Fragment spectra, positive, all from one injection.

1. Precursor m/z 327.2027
intense (> 30 %):
89.0609 [C4H9O2+] 133.0873 177.1137 [C8H17O4+ (loss of C6H14O4)] 327.2023 [C14H31O8+ precursor]
faint (≤ 10 %):
134.0907 178.1184 221.1389 [C10H21O5+ (loss of C4H10O3)] 239.1507 [C10H23O6+ (loss of C4H8O2)] 283.1762 [C12H27O7+ (loss of C2H4O)]
Assignment: Ion formula C14H31O8+; adduct and structure open. (p = 1.00). Elutes at 141 s.

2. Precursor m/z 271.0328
intense (> 30 %):
156.0127 [C6H6NO2S+ (loss of C3H5N3S)] 271.0331 [C9H11N4O2S2+ precursor]
moderate (10–30 %):
92.0509 [C6H6N+ (loss of C3H5N3O2S2)] 108.0462 [C6H6NO+ (loss of C3H5N3OS2)]
faint (≤ 10 %):
157.0151
Assignment: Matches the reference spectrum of sulfamethizole. Formula C9H10N4O2S2, ion [M+H]+, structure Cc1nnc(NS(=O)(=O)c2ccc(N)cc2)s1. Elutes at 149 s.

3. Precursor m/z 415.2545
intense (> 30 %):
89.0608 [C4H9O2+] 133.0871 177.1135 [C8H17O4+] 415.2542 [C18H39O10+ precursor]
moderate (10–30 %):
221.1394 [C10H21O5+ (loss of C8H18O5)]
faint (≤ 10 %):
87.0454 [C4H7O2+] 134.0895 178.1175 265.1667 [C12H25O6+ (loss of C6H14O4)] 283.1747 [C12H27O7+ (loss of C6H12O3)] 327.2012 [C14H31O8+ (loss of C4H8O2)] 371.2284 [C16H35O9+ (loss of C2H4O)]
Assignment: Level 2: Nonaethylene glycol | C18H38O10 | [M+H]+ | OCCOCCOCCOCCOCCOCCOCCOCCOCCO. Elutes at 158 s.

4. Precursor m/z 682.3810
intense (> 30 %):
133.0875 503.3057 [C22H47O12+ (loss of C6H13NO5)] 682.3842 [C28H60NO17+ precursor]
moderate (10–30 %):
89.0601 [C4H9O2+] 177.1122 [C8H17O4+] 504.3102 525.2888 569.3125 663.2930
faint (≤ 10 %):
134.0902 459.2826 [C20H43O11+] 663.2571 664.2874 679.2474
Assignment: Ion formula C28H60NO17+; adduct and structure open. (p = 0.95). Elutes at 161 s.

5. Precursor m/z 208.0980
intense (> 30 %):
120.0818 [C8H10N+ phenylalanine immonium] 162.0917 [C10H12NO+ (loss of CH2O2)] 166.0873 [C9H12NO2+ (loss of C2H2O)]
faint (≤ 10 %):
84.0862 90.0949 119.0878 121.0797 150.8550 163.1070 164.0554 190.0835 208.0960 [C11H14NO3+ precursor]
Assignment: Putatively N-acetylphenylalanine (C11H13NO3, [M+H]+): CC(=O)NC(Cc1ccccc1)C(=O)O. Elutes at 162 s.

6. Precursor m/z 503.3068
intense (> 30 %):
89.0607 [C4H9O2+] 133.0871 177.1134 [C8H17O4+] 503.3069 [C22H47O12+ precursor]
moderate (10–30 %):
221.1395 [C10H21O5+]
faint (≤ 10 %):
87.0452 [C4H7O2+] 131.0715 [C6H11O3+] 134.0907 175.0980 [C8H15O4+] 178.1175 265.1657 [C12H25O6+] 309.1911 415.2543 459.2822 [C20H43O11+ (loss of C2H4O)]
Assignment: Putatively undecaethylene glycol (C22H46O12, [M+H]+): C(O)COCCOCCOCCOCCOCCOCCOCCOCCOCCOCCO No standard was run, so an isomer is possible. Elutes at 169 s.

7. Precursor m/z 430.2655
intense (> 30 %):
87.0451 [C4H7O2+] 413.2400 [C18H37O10+ (loss of NH3)] 430.2653 [C18H40NO10+ precursor]
moderate (10–30 %):
89.0608 [C4H9O2+] 131.0722 [C6H11O3+] 133.0882 219.1224 [C10H19O5+] 414.2356 [C17H36NO10+ (loss of CH4)]
faint (≤ 10 %):
88.0496 121.1028 [C9H13+] 145.1019 [C11H13+] 177.1144 [C8H17O4+] 291.1338 411.2193
Assignment: Ion C18H40NO10+, likely [M+NH4]+ of C18H36O10; structure open. (p = 0.94). Elutes at 175 s.
Structure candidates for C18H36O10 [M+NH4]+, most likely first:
0.20 CC(=O)OCCOCCOCCOCCOCCOCCOCCOCCO (in silico)
0.80 none of these

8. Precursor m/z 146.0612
intense (> 30 %):
118.0661 [C8H8N+ (loss of CO)] 146.0611 [C9H8NO+ precursor]
moderate (10–30 %):
117.0572
faint (≤ 10 %):
91.0543 [C7H7+ (loss of C2HNO)] 119.0697
Assignment: Ion formula C9H8NO+; adduct and structure open. (p = 1.00). Elutes at 177 s.

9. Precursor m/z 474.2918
intense (> 30 %):
87.0453 [C4H7O2+] 133.0881 457.2667 [C20H41O11+ (loss of NH3)] 474.2917 [C20H44NO11+ precursor]
moderate (10–30 %):
89.0607 [C4H9O2+] 458.2655 [C19H40NO11+ (loss of CH4)] 459.2757
faint (≤ 10 %):
177.1133 [C8H17O4+] 219.1255 [C10H19O5+] 279.1615
Assignment: Ion C20H44NO11+, likely [M+NH4]+ of C20H40O11; structure open. Class: Organooxygen compounds. (p = 0.96). Elutes at 181 s.
Structure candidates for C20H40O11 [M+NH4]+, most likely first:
0.20 CC(=O)OCCOCCOCCOCCOCCOCCOCCOCCOCCO (in silico)
0.80 none of these

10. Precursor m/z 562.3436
intense (> 30 %):
87.0452 [C4H7O2+] 545.3188 [C24H49O13+ (loss of NH3)] 562.3442 [C24H52NO13+ precursor]
moderate (10–30 %):
89.0607 [C4H9O2+] 133.0868 546.3214
faint (≤ 10 %):
88.0493 131.0693 177.1134 [C8H17O4+] 219.1261 [C10H19O5+] 221.1399 [C10H21O5+] 263.1498 [C12H23O6+] 546.1260 547.3275
Assignment: Ion C24H52NO13+, likely [M+NH4]+ of C24H48O13; structure open. (p = 0.98). Elutes at 191 s.
Structure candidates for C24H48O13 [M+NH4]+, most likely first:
0.21 CC(=O)OCCOCCOCCOCCOCCOCCOCCOCCOCCOCCOCCO (in silico)
0.79 none of these

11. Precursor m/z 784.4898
intense (> 30 %):
784.4902 [C34H74NO18+ precursor]
moderate (10–30 %):
89.0608 [C4H9O2+] 133.0870 767.4617 [C34H71O18+ (loss of NH3)]
faint (≤ 10 %):
87.0459 [C4H7O2+] 107.0713 [C4H11O3+] 134.0897 175.0966 [C8H15O4+] 177.1137 [C8H17O4+] 221.1384 [C10H21O5+] 768.4662 769.4695
Assignment: Ion formula C34H74NO18+; adduct and structure open. (p = 0.93). Elutes at 193 s.

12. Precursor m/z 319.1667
intense (> 30 %):
148.0770 [C9H10NO+ (loss of C8H13NO3)] 166.0860 [C9H12NO2+ (loss of C8H11NO2)] 194.0837 [C10H12NO3+ (loss of C7H11NO)] 301.1536
moderate (10–30 %):
134.0611 [C8H8NO+ (loss of C9H15NO3)] 149.0811 176.0726 [C10H10NO2+ (loss of C7H13NO2)] 273.1584 291.1723 [C16H23N2O3+ (loss of CO)] 319.1688 [C17H23N2O4+ precursor]
faint (≤ 10 %):
124.0755 [C7H10NO+ (loss of C10H13NO3)] 135.0714 231.1485 302.1562
Assignment: Ion C17H23N2O4+, likely [M+H]+ of C17H22N2O4; structure open. (p = 0.94). Elutes at 201 s.

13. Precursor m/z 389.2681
intense (> 30 %):
307.2458 [C23H31+ (loss of CH6O4)] 325.2550 [C23H33O+ (loss of CH2O2 + H2O)] 343.2651 [C23H35O2+ (loss of CH2O2)] 353.2457 371.2587 [C24H35O3+ (loss of H2O)]
moderate (10–30 %):
131.0893 173.1415 209.1285 213.1638 [C16H21+ (loss of C8H16O4)] 251.1664 [C15H23O3+ (loss of C9H14O)] 335.2365 [C24H31O+ (loss of 3 H2O)] 354.2552 387.1979 387.2310
Assignment: Ion formula C24H37O4+; adduct and structure open. (p = 0.99). Elutes at 224 s.
Structure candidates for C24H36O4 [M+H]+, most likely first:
0.10 3,12-Diketocholanic acid, CC(CCC(=O)O)C1CCC2C3CCC4CC(=O)CCC4(C)C3CC(=O)C12C
0.05 9(11),(5beta)-Cholenic acid-3alpha-ol-12-one, CC(CCC(=O)O)C1CCC2C3CCC4CC(O)CCC4(C)C3=CC(=O)C12C
0.85 none of these

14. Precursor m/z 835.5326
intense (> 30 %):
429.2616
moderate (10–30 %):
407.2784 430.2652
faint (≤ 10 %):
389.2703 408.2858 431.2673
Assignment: Ion formula C48H76NaO10+; adduct and structure open. (p = 0.98). Elutes at 225 s.

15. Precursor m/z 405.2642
intense (> 30 %):
369.2428 [C24H33O3+ (loss of 2 H2O)] 387.2534 [C24H35O4+ (loss of H2O)]
moderate (10–30 %):
323.2378 [C23H31O+ (loss of CH6O4)] 341.2484 [C23H33O2+ (loss of CH2O2 + H2O)] 351.2328 [C24H31O2+ (loss of 3 H2O)] 388.2568 405.2643 [C24H37O5+ precursor]
faint (≤ 10 %):
145.1023 197.1335 [C15H17+] 229.1599 333.2212 [C24H29O+ (loss of H8O4)] 342.2536 352.2350 370.2470
Assignment: Level 3: C24H36O5 | [M+H]+ | 3a-7,12-diketo-cholanic-acid or isomer | CC(CCC(=O)O)C1CCC2C3C(=O)CC4CC(O)CCC4(C)C3CC(=O)C12C Could also be CC(CCC(=O)O)C1CCC2C3C(=O)C(=O)C4CC(O)CCC4(C)C3CCC12C. Elutes at 236 s.

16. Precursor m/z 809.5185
intense (> 30 %):
387.2536 [C24H35O4+] 405.2643
moderate (10–30 %):
323.2385 [C23H31O+] 341.2483 [C23H33O2+] 351.2323 [C24H31O2+] 369.2437 [C24H33O3+] 388.2573 406.2673 407.2764 [C31H35+]
faint (≤ 10 %):
305.2275 [C23H29+] 333.2211 [C24H29O+] 352.2353 370.2464 389.2645
Assignment: Ion formula C48H73O10+; adduct and structure open. (p = 1.00). Elutes at 236 s.

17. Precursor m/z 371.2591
intense (> 30 %):
335.2372 [C24H31O+ (loss of 2 H2O)] 353.2490 [C24H33O2+ (loss of H2O)] 371.2590 [C24H35O3+ precursor]
moderate (10–30 %):
354.2509 355.2620
faint (≤ 10 %):
145.1031 [C11H13+] 159.1181 [C12H15+] 170.1185 171.1198 211.1490 [C16H19+ (loss of C8H16O3)] 229.1600 [C16H21O+ (loss of C8H14O2)] 245.1543 [C16H21O2+ (loss of C8H14O)] 301.2155 [C20H29O2+ (loss of C4H6O)] 336.2420
Assignment: Ion formula C24H35O3+; adduct and structure open. Possibly formed in the source. (p = 1.00). Elutes at 243 s.

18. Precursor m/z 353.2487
intense (> 30 %):
353.2488 [C24H33O2+ precursor]
moderate (10–30 %):
145.0999 185.1339 [C14H17+ (loss of C10H16O2)] 211.1485 [C16H19+ (loss of C8H14O2)] 213.1654 [C16H21+ (loss of C8H12O2)] 225.1629 235.1465 317.2254 335.2394 [C24H31O+ (loss of H2O)]
faint (≤ 10 %):
143.0864 [C11H11+] 183.1192 [C14H15+ (loss of C10H18O2)] 245.1540 [C16H21O2+ (loss of C8H12)] 271.1664 297.1834
Assignment: Ion formula C24H33O2+; adduct and structure open. Possibly formed in the source. (p = 0.98). Elutes at 243 s.

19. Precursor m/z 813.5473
intense (> 30 %):
351.2332 [C24H31O2+] 353.2475 [C24H33O2+] 369.2433 [C24H33O3+] 371.2591 [C24H35O3+] 387.2537 [C24H35O4+] 389.2678 [C24H37O4+] 405.2637 407.2791
moderate (10–30 %):
335.2388 [C24H31O+] 372.2628 388.2600 390.2729 406.2687 408.2844
Assignment: Ion formula C48H77O10+; adduct and structure open. Class: Steroids and steroid derivatives. (p = 0.99). Elutes at 247 s.

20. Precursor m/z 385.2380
intense (> 30 %):
195.1224 197.1300 321.2237 [C23H29O+ (loss of CH2O2 + H2O)] 339.2337 [C23H31O2+ (loss of CH2O2)] 349.2192 [C24H29O2+ (loss of 2 H2O)] 351.2356 367.2262 [C24H31O3+ (loss of H2O)] 385.2392 [C24H33O4+ precursor]
moderate (10–30 %):
159.1201 217.1607 [C15H21O+ (loss of C9H12O3)] 241.1589 [C17H21O+ (loss of C7H12O3)] 297.1857 [C20H25O2+ (loss of C4H8O2)] 369.2411 383.1861
Assignment: Ion formula C24H33O4+; adduct and structure open. Class: Steroids and steroid derivatives. (p = 1.00). Elutes at 251 s.

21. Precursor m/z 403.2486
intense (> 30 %):
339.2327 [C23H31O2+ (loss of CH2O2 + H2O)] 367.2277 [C24H31O3+ (loss of 2 H2O)] 385.2382 [C24H33O4+ (loss of H2O)]
moderate (10–30 %):
321.2218 [C23H29O+ (loss of CH6O4)] 349.2162 [C24H29O2+ (loss of 3 H2O)] 368.2309 386.2416
faint (≤ 10 %):
195.1176 [C15H15+] 197.1347 [C15H17+] 257.1541 [C17H21O2+ (loss of C7H14O3)] 303.2116 [C23H27+ (loss of CH8O5)] 340.2356 350.2199 403.2487 [C24H35O5+ precursor]
Assignment: C24H34O5, seen as [M+H]+. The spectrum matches Dehydrocholic acid, CC(CCC(=O)O)C1CCC2C3C(=O)CC4CC(=O)CCC4(C)C3CC(=O)C12C (MSI level 2). A positional isomer or stereoisomer could give the same spectrum. Elutes at 253 s.

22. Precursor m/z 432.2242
intense (> 30 %):
235.1351 [C14H19O3+ (loss of C6H15NO6)] 295.1548 [C16H23O5+ (loss of C4H11NO4)]
moderate (10–30 %):
115.0535 [C9H7+] 175.1145 [C12H15O+] 236.1372 381.2844 397.3044 415.3191
faint (≤ 10 %):
109.1043 117.0748 133.1012 157.1052 355.1724 399.2906
Assignment: Ion C20H34NO9+, likely [M+NH4]+ of C20H30O9; structure open. Class: Carboxylic acids and derivatives. (p = 0.91). Elutes at 255 s.
Structure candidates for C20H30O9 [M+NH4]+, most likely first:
0.13 C=C(CCOC(C)=O)CC1CC(OC(C)=O)C(OC(C)=O)C(CCOC(C)=O)O1
0.03 CC(=O)OC(C)C(OC(C)=O)C(OC(C)=O)C(CCC1CCCC1=O)OC(C)=O (in silico)
0.84 none of these

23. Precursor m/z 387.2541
intense (> 30 %):
351.2330 [C24H31O2+ (loss of 2 H2O)] 369.2434 [C24H33O3+ (loss of H2O)] 387.2536 [C24H35O4+ precursor]
moderate (10–30 %):
333.2225 [C24H29O+ (loss of 3 H2O)] 370.2474
faint (≤ 10 %):
209.1342 [C16H17+ (loss of C8H18O4)] 227.1443 [C16H19O+ (loss of C8H16O3)] 352.2362 353.2464 371.2549
Assignment: Ion formula C24H35O4+; adduct and structure open. Class: Steroids and steroid derivatives. Possibly formed in the source. (p = 0.99). Elutes at 260 s.

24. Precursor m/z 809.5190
intense (> 30 %):
351.2330 [C24H31O2+] 369.2435 [C24H33O3+] 387.2534 [C24H35O4+]
moderate (10–30 %):
333.2221 [C24H29O+] 352.2363 353.2485 [C24H33O2+] 370.2477 371.2560 388.2571 389.2683 [C24H37O4+] 405.2646 [C24H37O5+] 809.5219 [C48H73O10+ precursor]
faint (≤ 10 %):
245.1540 [C16H21O2+] 335.2364 [C24H31O+]
Assignment: Ion formula C48H73O10+; adduct and structure open. (p = 0.96). Elutes at 261 s.

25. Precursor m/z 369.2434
intense (> 30 %):
351.2328 [C24H31O2+ (loss of H2O)] 369.2437 [C24H33O3+ precursor]
moderate (10–30 %):
333.2219 [C24H29O+ (loss of 2 H2O)]
faint (≤ 10 %):
157.1029 [C12H13+] 169.1026 [C13H13+] 171.1161 209.1357 [C16H17+ (loss of C8H16O3)] 227.1428 [C16H19O+ (loss of C8H14O2)] 275.1829 [C21H23+ (loss of C3H10O3)] 281.1921 [C20H25O+ (loss of C4H8O2)] 311.2021 [C21H27O2+ (loss of C3H6O)] 335.2344 352.2346 353.2483
Assignment: Ion formula probably C24H33O3+. (p = 0.73) Co-elutes with scan 23, which gives this ion as a fragment: possibly formed in the source. Elutes at 262 s.

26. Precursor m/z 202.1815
intense (> 30 %):
174.1859 [C10H24NO+ (loss of CO)] 202.1829 [C11H24NO2+ precursor]
moderate (10–30 %):
184.1709 [C11H22NO+ (loss of H2O)]
faint (≤ 10 %):
90.0566 [C3H8NO2+ (loss of C8H16)] 95.0868 [C7H11+ (loss of C4H13NO2)] 128.0216 156.1781 175.1901 185.1777
Assignment: Ion C11H24NO2+, likely [M+H]+ of C11H23NO2; structure open. (p = 0.96). Elutes at 264 s.
Structure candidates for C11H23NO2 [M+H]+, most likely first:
0.18 CCCCCCCCN(C=O)CCO (in silico)
0.82 none of these

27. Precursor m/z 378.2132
intense (> 30 %):
121.1024 [C9H13+] 301.1676 [C15H25O6+ (loss of C2H7NO2)]
moderate (10–30 %):
79.0553 [C6H7+] 237.1504 [C14H21O3+ (loss of C3H11NO5)] 239.1609 319.1516
faint (≤ 10 %):
93.0692 [C7H9+] 105.0708 [C8H9+] 122.1042 177.1295 [C12H17O+] 259.1361 [C16H19O3+ (loss of CH13NO5)] 299.1902 [C16H27O5+ (loss of CH5NO3)] 302.1717 361.2851
Assignment: Ion C17H32NO8+, likely [M+NH4]+ of C17H28O8; structure open. (p = 0.94). Elutes at 277 s.
Structure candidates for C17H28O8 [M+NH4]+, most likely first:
0.14 [5-acetyloxy-3,3-bis(2-acetyloxyethyl)pentyl] acetate, CC(=O)OCCC(CCOC(C)=O)(CCOC(C)=O)CCOC(C)=O
0.11 4,6,8-triacetyloxynonan-2-yl acetate, CC(=O)OC(C)CC(CC(CC(C)OC(C)=O)OC(C)=O)OC(C)=O
0.06 [(2R,3R,4R,5S)-3,4,5-triacetyloxynonan-2-yl] acetate, CCCCC(OC(C)=O)C(OC(C)=O)C(OC(C)=O)C(C)OC(C)=O
0.03 CC(=O)OCC(CCCCCC(COC(C)=O)OC(C)=O)OC(C)=O (in silico)
0.66 none of these

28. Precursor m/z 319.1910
intense (> 30 %):
165.0929 [C10H13O2+ (loss of C9H14O2)] 203.1057 301.1793 [C19H25O3+ (loss of H2O)]
moderate (10–30 %):
149.0965 [C10H13O+ (loss of C9H14O3)] 177.0954 189.0965 250.1248 302.1910 319.1887
faint (≤ 10 %):
97.1021 [C7H13+] 160.0904 220.2046 284.1729 289.1079
Assignment: Ion formula C19H27O4+; adduct and structure open. (p = 0.95). Elutes at 279 s.

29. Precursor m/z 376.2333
intense (> 30 %):
121.1021 [C9H13+] 161.1338 [C12H17+] 179.1447 [C12H19O+ (loss of C6H15NO6)] 239.1667 [C14H23O3+ (loss of C4H11NO4)] 299.1875 [C16H27O5+ (loss of C2H7NO2)]
moderate (10–30 %):
81.0689 125.0987 162.1368 255.2060 301.1647 [C15H25O6+ (loss of C3H9NO)] 356.2671 374.2784
faint (≤ 10 %):
237.1479 300.1853 [C15H26NO5+ (loss of C3H8O2)]
Assignment: Ion C18H34NO7+, likely [M+NH4]+ of C18H30O7; structure open. (p = 0.96). Elutes at 280 s.

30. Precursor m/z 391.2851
intense (> 30 %):
355.2647 [C24H35O2+ (loss of 2 H2O)] 391.2849 [C24H39O4+ precursor]
moderate (10–30 %):
337.2524 [C24H33O+ (loss of 3 H2O)] 356.2675 373.2712
faint (≤ 10 %):
119.0876 [C9H11+] 133.1022 145.1038 147.1158 159.1172 [C12H15+] 161.1335 [C12H17+] 247.1692 [C16H23O2+ (loss of C8H16O2)] 357.2755 389.2488
Assignment: Ion formula C24H39O4+; adduct and structure open. Possibly formed in the source. (p = 1.00). Elutes at 295 s.

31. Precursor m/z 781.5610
intense (> 30 %):
355.2641 [C24H35O2+] 373.2748 [C24H37O3+] 391.2852 [C24H39O4+]
moderate (10–30 %):
159.1176 [C12H15+] 337.2532 [C24H33O+] 356.2687 374.2777 392.2874
faint (≤ 10 %):
151.1128 [C10H15O+] 213.1642 [C16H21+] 247.1717 [C16H23O2+] 338.2563 763.5494 [C48H75O7+ (loss of H2O)] 781.5671 [C48H77O8+ precursor]
Assignment: Ion formula C48H77O8+; adduct and structure open. (p = 1.00). Elutes at 295 s.

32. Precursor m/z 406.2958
intense (> 30 %):
149.1336 [C11H17+] 269.1763 [C15H25O4+ (loss of C9H15N)] 329.2001 371.2588 [C24H35O3+ (loss of H2O + NH3)] 389.2706 [C24H37O4+ (loss of NH3)] 406.2972 [C24H40NO4+ precursor]
moderate (10–30 %):
95.0881 121.1016 [C9H13+] 147.1178 [C11H15+] 159.1165 [C12H15+] 327.2223 335.2391 [C24H31O+ (loss of H9NO3)] 353.2520 [C24H33O2+ (loss of 2 H2O + NH3)] 390.2737
Assignment: Ion formula probably C24H40NO4+. (p = 0.81). Elutes at 308 s.

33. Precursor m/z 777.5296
intense (> 30 %):
353.2491 [C24H33O2+] 389.2694 [C24H37O4+]
moderate (10–30 %):
335.2372 [C24H31O+] 354.2507 371.2592 [C24H35O3+] 390.2735
faint (≤ 10 %):
336.2398 372.2598 407.2803 [C24H39O5+] 777.5287 [C48H73O8+ precursor]
Assignment: Ion formula probably C48H73O8+. (p = 0.89). Elutes at 308 s.

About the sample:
Organism: Homo sapiens
Instrument: maXis
Study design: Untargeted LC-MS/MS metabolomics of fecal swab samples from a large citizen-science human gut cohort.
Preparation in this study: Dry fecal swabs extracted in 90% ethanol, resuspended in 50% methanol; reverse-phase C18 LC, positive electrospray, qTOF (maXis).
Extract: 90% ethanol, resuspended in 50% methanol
Material: feces
Title: AmericanGut3K dataset
